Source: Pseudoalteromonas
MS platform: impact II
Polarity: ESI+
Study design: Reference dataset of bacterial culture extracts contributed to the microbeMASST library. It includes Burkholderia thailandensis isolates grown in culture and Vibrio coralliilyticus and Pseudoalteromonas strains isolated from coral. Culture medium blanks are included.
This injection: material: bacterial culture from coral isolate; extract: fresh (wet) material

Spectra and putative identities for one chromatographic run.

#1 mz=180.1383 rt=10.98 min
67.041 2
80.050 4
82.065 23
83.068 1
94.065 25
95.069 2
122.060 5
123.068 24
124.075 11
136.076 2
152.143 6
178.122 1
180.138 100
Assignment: The ion is C11H18NO+.
Assigned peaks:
- 180.138 precursor
- 152.143 C10H18N+ (CO lost)
- 136.076 C8H10NO+ (C3H8 lost)
- 124.075 C7H10NO+ (C4H8 lost)
- 123.068 C7H9NO+•
- 122.060 C7H8NO+ (C4H10 lost)
- 94.065 C6H8N+ (C5H10O lost)
- 82.065 C5H8N+ (C6H10O lost)
- 80.050 C5H6N+

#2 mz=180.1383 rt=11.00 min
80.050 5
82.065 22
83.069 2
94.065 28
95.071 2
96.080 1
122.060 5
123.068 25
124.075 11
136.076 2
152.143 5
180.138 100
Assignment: The ion is C11H18NO+.
Assigned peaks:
- 180.138 precursor
- 152.143 C10H18N+ (CO lost)
- 136.076 C8H10NO+ (C3H8 lost)
- 124.075 C7H10NO+ (C4H8 lost)
- 123.068 C7H9NO+•
- 122.060 C7H8NO+ (C4H10 lost)
- 96.080 C6H10N+ (C5H8O lost)
- 94.065 C6H8N+ (C5H10O lost)
- 82.065 C5H8N+ (C6H10O lost)
- 80.050 C5H6N+

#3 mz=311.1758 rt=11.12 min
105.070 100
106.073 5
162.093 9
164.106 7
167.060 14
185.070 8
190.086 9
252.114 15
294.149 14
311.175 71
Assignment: The ion is C19H23N2O2+.
Chance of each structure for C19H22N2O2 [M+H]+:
- N,N'-bis(2-phenylethyl)propanediamide, O=C(CC(=O)NCCc1ccccc1)NCCc1ccccc1 0.11
- other 0.89
Assigned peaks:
- 311.175 precursor
- 294.149 C19H20NO2+ (NH3 lost)
- 252.114 C17H16O2+•
- 190.086 C11H12NO2+
- 185.070 C11H9N2O+
- 167.060 C11H7N2+
- 164.106 C10H14NO+
- 105.070 C8H9+

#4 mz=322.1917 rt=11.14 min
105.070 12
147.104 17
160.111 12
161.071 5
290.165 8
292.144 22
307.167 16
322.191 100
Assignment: C20H23N3O, [M+H]+: Cycloprodigiosin or an isomer (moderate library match). COC1=CC(c2ccc[nH]2)=NC1=Cc1[nH]c(C)c2c1C(C)CCC2.
Assigned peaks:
- 322.191 precursor
- 307.167 C19H21N3O+•
- 292.144 C18H18N3O+ (C2H6 lost)
- 290.165 C19H20N3+ (CH4O lost)
- 161.071 C9H9N2O+
- 160.111 C11H14N+
- 147.104 C10H13N+•

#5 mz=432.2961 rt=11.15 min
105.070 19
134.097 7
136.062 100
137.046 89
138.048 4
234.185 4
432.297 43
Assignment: C23H38N5O3+; most likely C23H37N5O3 as [M+H]+. No structure assigned.
Chance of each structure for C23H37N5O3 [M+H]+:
- O=C(O)CCCCCCCCCCCCCCCCC(=O)Nc1ncnc2nc[nH]c12 (in silico) 0.13
- 9-(6-aminopurin-9-yl)-8-oxooctadecanoic acid, CCCCCCCCCC(C(=O)CCCCCCC(=O)O)n1cnc2c(N)ncnc21 0.05
- 10-(6-aminopurin-9-yl)-8-oxooctadecanoic acid, CCCCCCCCC(CC(=O)CCCCCCC(=O)O)n1cnc2c(N)ncnc21 0.03
- other 0.79
Assigned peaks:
- 432.297 precursor
- 234.185 C15H24NO+
- 137.046 C5H5N4O+
- 136.062 C5H6N5+
- 134.097 C9H12N+
- 105.070 C8H9+

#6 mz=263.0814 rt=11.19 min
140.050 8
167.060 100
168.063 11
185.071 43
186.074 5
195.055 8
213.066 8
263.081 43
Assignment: The ion is C16H11N2O2+.
Assigned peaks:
- 263.081 precursor
- 213.066 C12H9N2O2+ (C4H2 lost)
- 195.055 C12H7N2O+ (C4H4O lost)
- 167.060 C11H7N2+ (C5H4O2 lost)
- 140.050 C10H6N+

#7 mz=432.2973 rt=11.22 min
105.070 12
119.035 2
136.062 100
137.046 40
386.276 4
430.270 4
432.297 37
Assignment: C23H38N5O3+; most likely C23H37N5O3 as [M+H]+. No structure assigned.
Chance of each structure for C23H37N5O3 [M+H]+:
- O=C(O)CCCCCCCCCCCCCCCCC(=O)Nc1ncnc2nc[nH]c12 (in silico) 0.13
- 9-(6-aminopurin-9-yl)-8-oxooctadecanoic acid, CCCCCCCCCC(C(=O)CCCCCCC(=O)O)n1cnc2c(N)ncnc21 0.05
- 10-(6-aminopurin-9-yl)-8-oxooctadecanoic acid, CCCCCCCCC(CC(=O)CCCCCCC(=O)O)n1cnc2c(N)ncnc21 0.03
- other 0.79
Assigned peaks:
- 432.297 precursor
- 137.046 C5H5N4O+
- 136.062 C5H6N5+
- 105.070 C8H9+

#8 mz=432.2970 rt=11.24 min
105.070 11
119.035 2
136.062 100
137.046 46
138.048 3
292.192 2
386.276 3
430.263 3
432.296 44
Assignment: C23H38N5O3+; most likely C23H37N5O3 as [M+H]+. No structure assigned.
Chance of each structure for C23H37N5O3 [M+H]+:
- O=C(O)CCCCCCCCCCCCCCCCC(=O)Nc1ncnc2nc[nH]c12 (in silico) 0.13
- 9-(6-aminopurin-9-yl)-8-oxooctadecanoic acid, CCCCCCCCCC(C(=O)CCCCCCC(=O)O)n1cnc2c(N)ncnc21 0.05
- 10-(6-aminopurin-9-yl)-8-oxooctadecanoic acid, CCCCCCCCC(CC(=O)CCCCCCC(=O)O)n1cnc2c(N)ncnc21 0.03
- other 0.79
Assigned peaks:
- 432.296 precursor
- 137.046 C5H5N4O+
- 136.062 C5H6N5+
- 105.070 C8H9+

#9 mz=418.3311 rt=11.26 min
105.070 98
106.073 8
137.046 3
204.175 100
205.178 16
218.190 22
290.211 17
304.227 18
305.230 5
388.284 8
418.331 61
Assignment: Best formula C26H43NO3 as [M+H]+; not identified further.
Assigned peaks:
- 418.331 precursor
- 388.284 C24H38NO3+ (C2H6 lost)
- 304.227 C19H30NO2+
- 290.211 C18H28NO2+
- 218.190 C15H24N+
- 204.175 C14H22N+
- 105.070 C8H9+

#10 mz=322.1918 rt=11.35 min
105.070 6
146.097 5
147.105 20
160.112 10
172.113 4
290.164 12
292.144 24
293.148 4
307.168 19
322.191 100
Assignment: The ion is C20H24N3O+. Class: Pyrroles.
Assigned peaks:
- 322.191 precursor
- 307.168 C19H21N3O+•
- 292.144 C18H18N3O+ (C2H6 lost)
- 290.164 C19H20N3+ (CH4O lost)
- 172.113 C12H14N+
- 160.112 C11H14N+
- 147.105 C10H13N+•
- 146.097 C10H12N+
- 105.070 C8H9+

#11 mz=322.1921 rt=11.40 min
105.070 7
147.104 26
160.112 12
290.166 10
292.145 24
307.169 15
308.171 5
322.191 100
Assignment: Formula C20H23N3O, ion [M+H]+. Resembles Cycloprodigiosin (COC1=CC(c2ccc[nH]2)=NC1=Cc1[nH]c(C)c2c1C(C)CCC2) but not peak for peak; possibly an isomer. Class: Organoheterocyclic compounds > Pyrroles.
Assigned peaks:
- 322.191 precursor
- 307.169 C19H21N3O+•
- 292.145 C18H18N3O+ (C2H6 lost)
- 290.166 C19H20N3+ (CH4O lost)
- 160.112 C11H14N+
- 147.104 C10H13N+•

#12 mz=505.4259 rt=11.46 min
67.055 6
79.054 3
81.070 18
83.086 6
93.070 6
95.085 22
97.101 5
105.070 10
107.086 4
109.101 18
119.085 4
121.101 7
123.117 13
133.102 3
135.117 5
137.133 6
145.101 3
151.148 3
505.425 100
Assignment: The ion is C32H57O4+.
Assigned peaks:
- 505.425 precursor
- 151.148 C11H19+
- 145.101 C11H13+
- 137.133 C10H17+
- 135.117 C10H15+
- 133.102 C10H13+
- 123.117 C9H15+
- 121.101 C9H13+
- 119.085 C9H11+
- 109.101 C8H13+
- 107.086 C8H11+
- 105.070 C8H9+
- 97.101 C7H13+
- 95.085 C7H11+
- 93.070 C7H9+
- 83.086 C6H11+
- 81.070 C6H9+
- 79.054 C6H7+
- 67.055 C5H7+

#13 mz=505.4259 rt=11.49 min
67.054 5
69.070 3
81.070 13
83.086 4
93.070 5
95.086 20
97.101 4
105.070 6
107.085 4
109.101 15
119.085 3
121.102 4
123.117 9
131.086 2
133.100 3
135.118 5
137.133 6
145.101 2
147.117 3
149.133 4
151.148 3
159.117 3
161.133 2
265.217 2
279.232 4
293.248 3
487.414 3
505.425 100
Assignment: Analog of Protopanaxatriol (CC(C)=CCCC(C)(O)C1CCC2(C)C1C(O)CC1C3(C)CCC(O)C(C)(C)C3C(O)CC12C); mass difference +28.0313, +C2H4. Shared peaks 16, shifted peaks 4. Formula C32H56O4, [M+H]+. The formula is firmer than the structure.
Assigned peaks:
- 505.425 precursor
- 161.133 C12H17+
- 159.117 C12H15+
- 151.148 C11H19+
- 149.133 C11H17+
- 147.117 C11H15+
- 145.101 C11H13+
- 137.133 C10H17+
- 135.118 C10H15+
- 133.100 C10H13+
- 131.086 C10H11+
- 123.117 C9H15+
- 121.102 C9H13+
- 119.085 C9H11+
- 109.101 C8H13+
- 107.085 C8H11+
- 105.070 C8H9+
- 97.101 C7H13+
- 95.086 C7H11+
- 93.070 C7H9+
- 83.086 C6H11+
- 81.070 C6H9+
- 69.070 C5H9+
- 67.054 C5H7+

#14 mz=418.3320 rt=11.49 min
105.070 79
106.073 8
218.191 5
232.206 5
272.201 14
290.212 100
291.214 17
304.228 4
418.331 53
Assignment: The ion is C26H44NO3+.
Assigned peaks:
- 418.331 precursor
- 304.228 C19H30NO2+
- 290.212 C18H28NO2+
- 272.201 C18H26NO+
- 232.206 C16H26N+
- 218.191 C15H24N+
- 105.070 C8H9+

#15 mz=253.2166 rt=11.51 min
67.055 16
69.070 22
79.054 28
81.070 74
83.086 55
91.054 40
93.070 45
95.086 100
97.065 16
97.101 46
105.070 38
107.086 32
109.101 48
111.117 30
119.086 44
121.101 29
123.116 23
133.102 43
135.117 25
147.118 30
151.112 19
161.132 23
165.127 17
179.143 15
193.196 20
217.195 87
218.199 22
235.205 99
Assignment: The ion is C16H29O2+. Class: Fatty Acyls.
Assigned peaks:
- 235.205 C16H27O+ (H2O lost)
- 217.195 C16H25+ (2 H2O lost)
- 193.196 C14H25+ (C2H4O2 lost)
- 179.143 C12H19O+ (C4H10O lost)
- 165.127 C11H17O+ (C5H12O lost)
- 151.112 C10H15O+
- 135.117 C10H15+
- 133.102 C10H13+
- 123.116 C9H15+
- 121.101 C9H13+
- 119.086 C9H11+
- 111.117 C8H15+
- 109.101 C8H13+
- 107.086 C8H11+
- 105.070 C8H9+
- 97.101 C7H13+
- 97.065 C6H9O+
- 95.086 C7H11+
- 93.070 C7H9+
- 91.054 C7H7+
- 83.086 C6H11+
- 81.070 C6H9+
- 79.054 C6H7+
- 69.070 C5H9+
- 67.055 C5H7+

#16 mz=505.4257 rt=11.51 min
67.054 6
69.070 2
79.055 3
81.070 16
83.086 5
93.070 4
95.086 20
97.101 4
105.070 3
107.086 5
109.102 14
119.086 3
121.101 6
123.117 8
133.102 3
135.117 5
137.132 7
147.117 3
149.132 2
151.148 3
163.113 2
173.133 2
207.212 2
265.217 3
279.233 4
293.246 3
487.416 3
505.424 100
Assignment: The ion is C32H57O4+.
Assigned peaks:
- 505.424 precursor
- 487.416 C32H55O3+ (H2O lost)
- 293.246 C19H33O2+
- 265.217 C17H29O2+
- 173.133 C13H17+
- 151.148 C11H19+
- 149.132 C11H17+
- 147.117 C11H15+
- 137.132 C10H17+
- 135.117 C10H15+
- 133.102 C10H13+
- 123.117 C9H15+
- 121.101 C9H13+
- 119.086 C9H11+
- 109.102 C8H13+
- 107.086 C8H11+
- 105.070 C8H9+
- 97.101 C7H13+
- 95.086 C7H11+
- 93.070 C7H9+
- 81.070 C6H9+
- 79.055 C6H7+
- 69.070 C5H9+
- 67.054 C5H7+

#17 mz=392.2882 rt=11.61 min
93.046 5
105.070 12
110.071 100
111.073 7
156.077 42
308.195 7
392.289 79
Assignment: C22H38N3O3+; most likely C22H37N3O3 as [M+H]+. No structure assigned. Class: Carboxylic acids and derivatives.
Assigned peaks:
- 392.289 precursor
- 156.077 C6H10N3O2+
- 110.071 C5H8N3+
- 105.070 C8H9+
- 93.046 C5H5N2+

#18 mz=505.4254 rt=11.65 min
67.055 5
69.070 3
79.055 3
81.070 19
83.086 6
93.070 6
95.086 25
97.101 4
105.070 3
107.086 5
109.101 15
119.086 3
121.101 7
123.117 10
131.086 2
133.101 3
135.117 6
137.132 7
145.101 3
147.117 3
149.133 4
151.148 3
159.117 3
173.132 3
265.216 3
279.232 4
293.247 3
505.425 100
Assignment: The ion is C32H57O4+.
Assigned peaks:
- 505.425 precursor
- 293.247 C19H33O2+
- 279.232 C18H31O2+
- 265.216 C17H29O2+
- 173.132 C13H17+
- 159.117 C12H15+
- 151.148 C11H19+
- 149.133 C11H17+
- 147.117 C11H15+
- 145.101 C11H13+
- 137.132 C10H17+
- 135.117 C10H15+
- 133.101 C10H13+
- 131.086 C10H11+
- 123.117 C9H15+
- 121.101 C9H13+
- 119.086 C9H11+
- 109.101 C8H13+
- 107.086 C8H11+
- 105.070 C8H9+
- 97.101 C7H13+
- 95.086 C7H11+
- 93.070 C7H9+
- 83.086 C6H11+
- 81.070 C6H9+
- 79.055 C6H7+
- 69.070 C5H9+
- 67.055 C5H7+

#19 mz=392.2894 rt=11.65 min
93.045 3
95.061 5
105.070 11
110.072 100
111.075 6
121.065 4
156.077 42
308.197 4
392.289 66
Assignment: C22H38N3O3+; most likely C22H37N3O3 as [M+H]+. No structure assigned. Class: Carboxylic acids and derivatives.
Assigned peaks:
- 392.289 precursor
- 308.197 C16H26N3O3+ (C6H12 lost)
- 156.077 C6H10N3O2+
- 110.072 C5H8N3+
- 105.070 C8H9+
- 95.061 C5H7N2+

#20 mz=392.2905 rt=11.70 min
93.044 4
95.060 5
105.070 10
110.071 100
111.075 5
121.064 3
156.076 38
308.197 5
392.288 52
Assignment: C22H38N3O3+; most likely C22H37N3O3 as [M+H]+. No structure assigned. Class: Carboxylic acids and derivatives.
Assigned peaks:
- 392.288 precursor
- 308.197 C16H26N3O3+ (C6H12 lost)
- 156.076 C6H10N3O2+
- 110.071 C5H8N3+
- 105.070 C8H9+
- 95.060 C5H7N2+
- 93.044 C5H5N2+

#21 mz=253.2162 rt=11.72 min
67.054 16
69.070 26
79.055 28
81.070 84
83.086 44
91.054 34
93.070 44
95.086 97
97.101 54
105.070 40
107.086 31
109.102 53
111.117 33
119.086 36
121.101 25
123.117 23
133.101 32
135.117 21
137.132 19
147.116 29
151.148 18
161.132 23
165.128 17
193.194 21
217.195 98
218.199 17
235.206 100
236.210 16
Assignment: The ion is C16H29O2+. Class: Fatty Acyls.
Assigned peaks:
- 235.206 C16H27O+ (H2O lost)
- 217.195 C16H25+ (2 H2O lost)
- 193.194 C14H25+ (C2H4O2 lost)
- 165.128 C11H17O+ (C5H12O lost)
- 151.148 C11H19+
- 137.132 C10H17+
- 135.117 C10H15+
- 133.101 C10H13+
- 123.117 C9H15+
- 121.101 C9H13+
- 119.086 C9H11+
- 111.117 C8H15+
- 109.102 C8H13+
- 107.086 C8H11+
- 105.070 C8H9+
- 97.101 C7H13+
- 95.086 C7H11+
- 93.070 C7H9+
- 91.054 C7H7+
- 83.086 C6H11+
- 81.070 C6H9+
- 79.055 C6H7+
- 69.070 C5H9+
- 67.054 C5H7+

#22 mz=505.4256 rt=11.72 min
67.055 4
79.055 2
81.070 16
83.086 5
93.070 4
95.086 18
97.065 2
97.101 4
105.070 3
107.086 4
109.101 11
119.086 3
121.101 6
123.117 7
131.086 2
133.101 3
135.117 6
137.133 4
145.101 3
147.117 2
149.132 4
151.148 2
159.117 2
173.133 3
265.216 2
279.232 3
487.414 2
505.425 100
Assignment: The ion is C32H57O4+.
Assigned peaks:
- 505.425 precursor
- 487.414 C32H55O3+ (H2O lost)
- 279.232 C18H31O2+
- 265.216 C17H29O2+
- 173.133 C13H17+
- 159.117 C12H15+
- 151.148 C11H19+
- 149.132 C11H17+
- 147.117 C11H15+
- 145.101 C11H13+
- 137.133 C10H17+
- 135.117 C10H15+
- 133.101 C10H13+
- 131.086 C10H11+
- 123.117 C9H15+
- 121.101 C9H13+
- 119.086 C9H11+
- 109.101 C8H13+
- 107.086 C8H11+
- 105.070 C8H9+
- 97.101 C7H13+
- 97.065 C6H9O+
- 95.086 C7H11+
- 93.070 C7H9+
- 83.086 C6H11+
- 81.070 C6H9+
- 79.055 C6H7+
- 67.055 C5H7+
